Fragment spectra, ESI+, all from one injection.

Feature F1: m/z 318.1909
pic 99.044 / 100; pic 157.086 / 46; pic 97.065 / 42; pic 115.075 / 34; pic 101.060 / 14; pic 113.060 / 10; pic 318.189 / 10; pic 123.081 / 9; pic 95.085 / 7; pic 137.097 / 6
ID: Composition C15H28NO6+; not identified further. Estimated probability 0.99. tR 8.8 min.
Fragment ions: 318.189 = C15H28NO6+ precursor; 157.086 = C8H13O3+; 137.097 = C9H13O+; 123.081 = C8H11O+; 115.075 = C6H11O2+; 113.060 = C6H9O2+; 101.060 = C5H9O2+; 99.044 = C5H7O2+; 97.065 = C6H9O+; 95.085 = C7H11+

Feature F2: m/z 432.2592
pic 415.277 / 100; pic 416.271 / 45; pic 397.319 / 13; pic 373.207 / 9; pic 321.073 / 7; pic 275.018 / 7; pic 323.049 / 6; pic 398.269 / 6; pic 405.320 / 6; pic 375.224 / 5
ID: No confident match or formula. tR 8.9 min.

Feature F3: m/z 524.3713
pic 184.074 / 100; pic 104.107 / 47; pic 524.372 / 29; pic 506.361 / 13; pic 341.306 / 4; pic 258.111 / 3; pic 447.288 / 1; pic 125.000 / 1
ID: Level 3: LPC 18:0 | C26H54NO7P | [M+H]+. tR 9.1 min.
Fragment ions: 524.372 = C26H55NO7P+ precursor; 506.361 = C26H53NO6P+ (H2O lost); 184.074 = C5H15NO4P+; 104.107 = C5H14NO+

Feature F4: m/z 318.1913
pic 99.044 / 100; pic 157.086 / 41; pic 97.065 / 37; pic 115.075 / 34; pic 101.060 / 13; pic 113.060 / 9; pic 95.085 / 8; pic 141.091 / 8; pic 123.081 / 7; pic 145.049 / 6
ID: C15H28NO6+; most likely C15H24O6 as [M+NH4]+. No structure assigned. Estimated probability 0.93. tR 9.3 min.
Fragment ions: 157.086 = C8H13O3+; 145.049 = C6H9O4+; 141.091 = C8H13O2+; 123.081 = C8H11O+; 115.075 = C6H11O2+; 113.060 = C6H9O2+; 101.060 = C5H9O2+; 99.044 = C5H7O2+; 97.065 = C6H9O+; 95.085 = C7H11+

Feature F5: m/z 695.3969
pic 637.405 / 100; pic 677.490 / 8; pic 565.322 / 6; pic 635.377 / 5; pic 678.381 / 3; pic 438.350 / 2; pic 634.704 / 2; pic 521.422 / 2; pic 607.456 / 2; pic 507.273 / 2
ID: Unassigned. tR 9.4 min.

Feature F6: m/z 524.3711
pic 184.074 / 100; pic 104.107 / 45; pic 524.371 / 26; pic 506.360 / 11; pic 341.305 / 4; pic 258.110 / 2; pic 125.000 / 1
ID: lysophosphatidylcholine; LPC 18:0; C26H54NO7P; [M+H]+. tR 9.4 min.
Fragment ions: 524.371 = C26H55NO7P+ precursor; 506.360 = C26H53NO6P+ (H2O lost); 184.074 = C5H15NO4P+; 104.107 = C5H14NO+

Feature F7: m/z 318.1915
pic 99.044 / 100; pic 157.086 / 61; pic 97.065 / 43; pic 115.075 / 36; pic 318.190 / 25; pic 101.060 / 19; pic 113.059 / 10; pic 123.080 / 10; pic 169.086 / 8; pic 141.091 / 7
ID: Composition C15H28NO6+; not identified further. Estimated probability 0.99. tR 9.5 min.
Fragment ions: 318.190 = C15H28NO6+ precursor; 169.086 = C9H13O3+; 157.086 = C8H13O3+; 141.091 = C8H13O2+; 123.080 = C8H11O+; 115.075 = C6H11O2+; 113.059 = C6H9O2+; 101.060 = C5H9O2+; 99.044 = C5H7O2+; 97.065 = C6H9O+

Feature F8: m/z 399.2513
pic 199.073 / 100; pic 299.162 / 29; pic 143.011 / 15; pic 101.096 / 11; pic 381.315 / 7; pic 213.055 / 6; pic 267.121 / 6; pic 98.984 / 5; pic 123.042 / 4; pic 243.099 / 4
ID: [M+H]+ of C18H39O7P. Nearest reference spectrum Tri(butoxyethyl)phosphate, P(=O)(OCCOCCCC)(OCCOCCCC)OCCOCCCC; the fit is partial, so an isomer is as likely. Class: Organic acids and derivatives > Organic phosphoric acids and derivatives. tR 10.0 min.
Fragment ions: 299.162 = C12H28O6P+; 243.099 = C8H20O6P+; 199.073 = C6H16O5P+; 143.011 = C2H8O5P+; 101.096 = C6H13O+; 98.984 = H4O4P+

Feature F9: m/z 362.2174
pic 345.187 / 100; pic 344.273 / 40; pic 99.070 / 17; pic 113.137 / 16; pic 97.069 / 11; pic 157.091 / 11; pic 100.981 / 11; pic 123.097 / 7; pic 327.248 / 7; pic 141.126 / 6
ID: Not annotated. tR 10.0 min.

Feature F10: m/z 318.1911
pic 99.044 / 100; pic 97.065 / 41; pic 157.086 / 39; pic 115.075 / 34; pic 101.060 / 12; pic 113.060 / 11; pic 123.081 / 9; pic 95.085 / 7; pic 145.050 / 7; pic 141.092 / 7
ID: C15H28NO6+; most likely C15H24O6 as [M+NH4]+. No structure assigned. Estimated probability 0.93. tR 10.0 min.
Fragment ions: 157.086 = C8H13O3+; 145.050 = C6H9O4+; 141.092 = C8H13O2+; 123.081 = C8H11O+; 115.075 = C6H11O2+; 113.060 = C6H9O2+; 101.060 = C5H9O2+; 99.044 = C5H7O2+; 97.065 = C6H9O+; 95.085 = C7H11+

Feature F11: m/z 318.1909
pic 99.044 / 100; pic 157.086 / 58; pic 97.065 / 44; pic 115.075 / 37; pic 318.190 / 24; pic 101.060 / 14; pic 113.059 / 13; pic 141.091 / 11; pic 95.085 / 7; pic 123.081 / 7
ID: Composition C15H28NO6+; not identified further. Estimated probability 0.99. tR 10.2 min.
Fragment ions: 318.190 = C15H28NO6+ precursor; 157.086 = C8H13O3+; 141.091 = C8H13O2+; 123.081 = C8H11O+; 115.075 = C6H11O2+; 113.059 = C6H9O2+; 101.060 = C5H9O2+; 99.044 = C5H7O2+; 97.065 = C6H9O+; 95.085 = C7H11+

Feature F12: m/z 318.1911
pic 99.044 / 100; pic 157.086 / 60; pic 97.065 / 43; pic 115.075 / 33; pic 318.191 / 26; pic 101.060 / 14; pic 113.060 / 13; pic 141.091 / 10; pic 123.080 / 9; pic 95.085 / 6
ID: Composition C15H28NO6+; not identified further. Estimated probability 0.99. tR 10.5 min.
Fragment ions: 318.191 = C15H28NO6+ precursor; 157.086 = C8H13O3+; 141.091 = C8H13O2+; 123.080 = C8H11O+; 115.075 = C6H11O2+; 113.060 = C6H9O2+; 101.060 = C5H9O2+; 99.044 = C5H7O2+; 97.065 = C6H9O+; 95.085 = C7H11+

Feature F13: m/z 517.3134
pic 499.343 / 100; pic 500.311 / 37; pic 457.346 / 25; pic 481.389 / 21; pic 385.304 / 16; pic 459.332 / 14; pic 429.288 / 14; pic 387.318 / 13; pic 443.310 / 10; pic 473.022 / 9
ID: Unknown. tR 10.8 min.

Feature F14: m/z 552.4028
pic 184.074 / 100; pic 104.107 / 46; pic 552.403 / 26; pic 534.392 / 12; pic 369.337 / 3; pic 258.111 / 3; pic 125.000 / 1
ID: Lipid: LPC 20:0 (C28H58NO7P, [M+H]+). The spectrum gives chain length, not branching or attachment site. tR 11.2 min.
Fragment ions: 552.403 = C28H59NO7P+ precursor; 534.392 = C28H57NO6P+ (H2O lost); 184.074 = C5H15NO4P+; 104.107 = C5H14NO+

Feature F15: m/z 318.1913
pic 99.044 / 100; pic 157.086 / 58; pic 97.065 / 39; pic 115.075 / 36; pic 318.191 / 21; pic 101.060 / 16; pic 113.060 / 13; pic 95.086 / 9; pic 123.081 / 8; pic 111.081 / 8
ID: Composition C15H28NO6+; not identified further. Estimated probability 0.98. tR 11.3 min.
Fragment ions: 318.191 = C15H28NO6+ precursor; 157.086 = C8H13O3+; 123.081 = C8H11O+; 115.075 = C6H11O2+; 113.060 = C6H9O2+; 111.081 = C7H11O+; 101.060 = C5H9O2+; 99.044 = C5H7O2+; 97.065 = C6H9O+; 95.086 = C7H11+

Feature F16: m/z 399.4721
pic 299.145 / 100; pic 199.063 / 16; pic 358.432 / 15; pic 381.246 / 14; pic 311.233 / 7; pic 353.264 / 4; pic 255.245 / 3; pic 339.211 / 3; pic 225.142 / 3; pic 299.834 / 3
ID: Unassigned. tR 11.3 min.

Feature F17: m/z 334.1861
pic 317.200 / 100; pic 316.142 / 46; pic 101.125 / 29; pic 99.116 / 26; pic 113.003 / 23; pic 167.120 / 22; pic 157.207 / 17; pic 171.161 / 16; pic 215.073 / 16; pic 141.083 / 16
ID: Unassigned. tR 11.4 min.

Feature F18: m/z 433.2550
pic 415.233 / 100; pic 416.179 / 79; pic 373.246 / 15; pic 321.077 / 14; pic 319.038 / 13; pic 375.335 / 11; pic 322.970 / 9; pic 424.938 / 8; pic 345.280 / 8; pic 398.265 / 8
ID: Not annotated. tR 11.5 min.

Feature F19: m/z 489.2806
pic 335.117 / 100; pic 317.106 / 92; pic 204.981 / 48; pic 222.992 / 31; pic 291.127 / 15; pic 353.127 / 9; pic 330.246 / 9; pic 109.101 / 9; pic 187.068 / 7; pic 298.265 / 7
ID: No confident match or formula. tR 11.7 min.

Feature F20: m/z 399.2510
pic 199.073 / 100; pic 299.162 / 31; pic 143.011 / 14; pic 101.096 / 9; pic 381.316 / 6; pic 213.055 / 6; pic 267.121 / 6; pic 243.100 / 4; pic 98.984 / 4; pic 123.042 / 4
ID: C18H39O7P, [M+H]+: Tri(butoxyethyl)phosphate or an isomer (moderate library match). CCCCOCCOP(=O)(OCCOCCCC)OCCOCCCC. Belongs to Organic phosphoric acids and derivatives. tR 11.8 min.
Fragment ions: 299.162 = C12H28O6P+; 243.100 = C8H20O6P+; 199.073 = C6H16O5P+; 143.011 = C2H8O5P+; 101.096 = C6H13O+; 98.984 = H4O4P+

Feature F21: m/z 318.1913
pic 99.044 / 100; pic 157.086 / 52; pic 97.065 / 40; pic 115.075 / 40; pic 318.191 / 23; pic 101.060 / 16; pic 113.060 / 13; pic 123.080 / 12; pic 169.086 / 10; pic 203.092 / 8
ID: Composition C15H28NO6+; not identified further. Estimated probability 0.99. tR 11.9 min.
Fragment ions: 318.191 = C15H28NO6+ precursor; 203.092 = C9H15O5+; 169.086 = C9H13O3+; 157.086 = C8H13O3+; 123.080 = C8H11O+; 115.075 = C6H11O2+; 113.060 = C6H9O2+; 101.060 = C5H9O2+; 99.044 = C5H7O2+; 97.065 = C6H9O+

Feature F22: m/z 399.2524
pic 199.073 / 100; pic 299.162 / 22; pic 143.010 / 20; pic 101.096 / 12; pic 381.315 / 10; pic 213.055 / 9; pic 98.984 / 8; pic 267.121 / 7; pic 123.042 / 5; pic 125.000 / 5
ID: Formula C18H39O7P, ion [M+H]+. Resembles Tri(butoxyethyl)phosphate (CCCCOCCOP(=O)(OCCOCCCC)OCCOCCCC) but not peak for peak; possibly an isomer. (Organic acids and derivatives > Organic phosphoric acids and derivatives). tR 12.1 min.
Fragment ions: 299.162 = C12H28O6P+; 199.073 = C6H16O5P+; 143.010 = C2H8O5P+; 125.000 = C2H6O4P+; 101.096 = C6H13O+; 98.984 = H4O4P+

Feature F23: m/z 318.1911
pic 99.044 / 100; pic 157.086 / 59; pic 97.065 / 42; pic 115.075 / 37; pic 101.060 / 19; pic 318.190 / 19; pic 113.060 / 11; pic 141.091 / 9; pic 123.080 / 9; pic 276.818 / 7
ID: C15H28NO6+; most likely C15H24O6 as [M+NH4]+. No structure assigned. Estimated probability 0.93. tR 12.2 min.
Fragment ions: 318.190 = C15H28NO6+ precursor; 157.086 = C8H13O3+; 141.091 = C8H13O2+; 123.080 = C8H11O+; 115.075 = C6H11O2+; 113.060 = C6H9O2+; 101.060 = C5H9O2+; 99.044 = C5H7O2+; 97.065 = C6H9O+

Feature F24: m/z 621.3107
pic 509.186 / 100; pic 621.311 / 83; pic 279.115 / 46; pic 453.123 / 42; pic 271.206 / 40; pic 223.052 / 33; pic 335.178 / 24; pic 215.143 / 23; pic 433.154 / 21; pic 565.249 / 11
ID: C33H51O7P2+; most likely C33H50O7P2 as [M+H]+. No structure assigned. Class: Benzene and substituted derivatives. Estimated probability 0.96. tR 12.3 min.
Possible structures for C33H50O7P2 [M+H]+ (probability): 30% CC(C)(C)c1ccc(OP2OCC3(CO2)COP(=O)(Oc2ccc(C(C)(C)C)cc2C(C)(C)C)OC3)c(C(C)(C)C)c1; 4% CC(C)(C)c1ccc(OP2(=O)OCC3(CO2)COP(=O)(c2ccc(C(C)(C)C)cc2C(C)(C)C)OC3)c(C(C)(C)C)c1 (in silico); 66% something else
Fragment ions: 621.311 = C33H51O7P2+ precursor; 565.249 = C29H43O7P2+ (C4H8 lost); 509.186 = C25H35O7P2+; 453.123 = C21H27O7P2+; 433.154 = C19H31O7P2+; 335.178 = C19H28O3P+; 279.115 = C15H20O3P+; 271.206 = C19H27O+; 223.052 = C11H12O3P+; 215.143 = C15H19O+

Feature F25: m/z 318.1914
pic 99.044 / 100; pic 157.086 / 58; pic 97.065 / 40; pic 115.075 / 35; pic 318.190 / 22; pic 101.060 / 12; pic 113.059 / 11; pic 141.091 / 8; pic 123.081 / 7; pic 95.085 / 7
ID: C15H28NO6+; most likely C15H24O6 as [M+NH4]+. No structure assigned. Estimated probability 0.93. tR 12.4 min.
Fragment ions: 318.190 = C15H28NO6+ precursor; 157.086 = C8H13O3+; 141.091 = C8H13O2+; 123.081 = C8H11O+; 115.075 = C6H11O2+; 113.059 = C6H9O2+; 101.060 = C5H9O2+; 99.044 = C5H7O2+; 97.065 = C6H9O+; 95.085 = C7H11+

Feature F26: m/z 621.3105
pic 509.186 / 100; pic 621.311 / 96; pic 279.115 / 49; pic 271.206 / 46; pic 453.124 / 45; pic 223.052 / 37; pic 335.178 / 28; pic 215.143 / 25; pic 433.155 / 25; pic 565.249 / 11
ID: C33H51O7P2+; most likely C33H50O7P2 as [M+H]+. No structure assigned. Class: Benzene and substituted derivatives. Estimated probability 0.96. tR 12.5 min.
Possible structures for C33H50O7P2 [M+H]+ (probability): 30% CC(C)(C)c1ccc(OP2OCC3(CO2)COP(=O)(Oc2ccc(C(C)(C)C)cc2C(C)(C)C)OC3)c(C(C)(C)C)c1; 4% CC(C)(C)c1ccc(OP2(=O)OCC3(CO2)COP(=O)(c2ccc(C(C)(C)C)cc2C(C)(C)C)OC3)c(C(C)(C)C)c1 (in silico); 66% something else
Fragment ions: 621.311 = C33H51O7P2+ precursor; 565.249 = C29H43O7P2+ (C4H8 lost); 509.186 = C25H35O7P2+; 453.124 = C21H27O7P2+; 433.155 = C19H31O7P2+; 335.178 = C19H28O3P+; 279.115 = C15H20O3P+; 271.206 = C19H27O+; 223.052 = C11H12O3P+; 215.143 = C15H19O+

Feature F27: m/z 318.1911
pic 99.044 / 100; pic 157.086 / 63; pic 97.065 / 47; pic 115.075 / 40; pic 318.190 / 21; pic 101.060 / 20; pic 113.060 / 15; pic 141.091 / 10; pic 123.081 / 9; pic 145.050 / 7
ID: Composition C15H28NO6+; not identified further. Estimated probability 0.99. tR 12.6 min.
Fragment ions: 318.190 = C15H28NO6+ precursor; 157.086 = C8H13O3+; 145.050 = C6H9O4+; 141.091 = C8H13O2+; 123.081 = C8H11O+; 115.075 = C6H11O2+; 113.060 = C6H9O2+; 101.060 = C5H9O2+; 99.044 = C5H7O2+; 97.065 = C6H9O+

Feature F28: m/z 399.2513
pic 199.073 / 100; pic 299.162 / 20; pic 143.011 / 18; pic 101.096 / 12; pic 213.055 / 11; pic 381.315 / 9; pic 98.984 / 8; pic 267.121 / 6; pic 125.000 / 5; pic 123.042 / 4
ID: [M+H]+ of C18H39O7P. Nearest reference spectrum Tri(butoxyethyl)phosphate, CCCCOCCOP(=O)(OCCOCCCC)OCCOCCCC; the fit is partial, so an isomer is as likely. Compound class: Organic acids and derivatives > Organic phosphoric acids and derivatives. tR 12.7 min.
Fragment ions: 299.162 = C12H28O6P+; 199.073 = C6H16O5P+; 143.011 = C2H8O5P+; 125.000 = C2H6O4P+; 101.096 = C6H13O+; 98.984 = H4O4P+

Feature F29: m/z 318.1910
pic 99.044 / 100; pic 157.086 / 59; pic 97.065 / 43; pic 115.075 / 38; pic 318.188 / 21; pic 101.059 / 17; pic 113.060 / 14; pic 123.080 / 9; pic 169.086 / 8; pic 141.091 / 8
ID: Composition C15H28NO6+; not identified further. Estimated probability 0.99. tR 13.0 min.
Fragment ions: 318.188 = C15H28NO6+ precursor; 169.086 = C9H13O3+; 157.086 = C8H13O3+; 141.091 = C8H13O2+; 123.080 = C8H11O+; 115.075 = C6H11O2+; 113.060 = C6H9O2+; 101.059 = C5H9O2+; 99.044 = C5H7O2+; 97.065 = C6H9O+

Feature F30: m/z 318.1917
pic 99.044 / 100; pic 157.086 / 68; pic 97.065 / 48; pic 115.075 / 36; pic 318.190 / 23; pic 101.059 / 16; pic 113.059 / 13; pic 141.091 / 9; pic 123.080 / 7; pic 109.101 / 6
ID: C15H28NO6+; most likely C15H24O6 as [M+NH4]+. No structure assigned. Estimated probability 0.93. tR 13.2 min.
Fragment ions: 318.190 = C15H28NO6+ precursor; 157.086 = C8H13O3+; 141.091 = C8H13O2+; 123.080 = C8H11O+; 115.075 = C6H11O2+; 113.059 = C6H9O2+; 109.101 = C8H13+; 101.059 = C5H9O2+; 99.044 = C5H7O2+; 97.065 = C6H9O+

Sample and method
MS platform: LTQ Velos ETD
Study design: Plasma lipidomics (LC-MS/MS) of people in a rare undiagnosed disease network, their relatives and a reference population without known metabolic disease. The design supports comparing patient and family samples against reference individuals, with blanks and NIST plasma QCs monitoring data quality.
Run type: pooled QC
Method: LC-MS/MS lipidomics positive mode
Study: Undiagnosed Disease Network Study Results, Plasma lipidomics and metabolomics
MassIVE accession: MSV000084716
